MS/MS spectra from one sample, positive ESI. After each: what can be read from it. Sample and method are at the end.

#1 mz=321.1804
321.181=100 (precursor) | 168.101=97 (C9H14NO2+ (C8H11NO2 lost)) | 303.170=93 (C17H23N2O3+ (H2O lost))
196.097=55 (C10H14NO3+ (C7H11NO lost)) | 178.086=54 (C10H12NO2+ (C7H13NO2 lost)) | 150.091=48 (C9H12NO+ (C8H13NO3 lost))
293.185=34 (C16H25N2O3+ (CO lost)) | 136.076=32 (C8H10NO+ (C9H15NO3 lost)) | 126.091=32 (C7H12NO+ (C10H13NO3 lost))
275.175=29 (C16H23N2O2+ (CH2O2 lost))
Assignment: Ion C17H25N2O4+, likely [M+H]+ of C17H24N2O4; structure open. Estimated probability 0.91. tR 200 s.

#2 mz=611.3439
611.344=100 (precursor) | 468.248=84 (C26H34N3O5+ (C7H13NO2 lost)) | 593.334=38 (C33H45N4O6+ (H2O lost))
344.174=34 (C22H22N3O+) | 594.334=31 | 469.251=27
343.163=27 (C19H23N2O4+) | 285.160=15 (C17H21N2O2+) | 329.149=13 (C18H21N2O4+)
295.150=13 (C11H23N2O7+)
Assignment: Ion C33H47N4O7+, likely [M+H]+ of C33H46N4O7; structure open. Estimated probability 0.92. tR 202 s.

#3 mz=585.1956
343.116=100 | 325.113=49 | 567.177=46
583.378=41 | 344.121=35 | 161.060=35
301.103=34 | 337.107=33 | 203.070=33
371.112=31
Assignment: Unassigned. tR 219 s.

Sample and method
Source: Homo sapiens
Mass spectrometer: maXis
Sample metadata: material: feces
Title: Danone fermentation study
Tags: fecal, fermentation, fermented foods
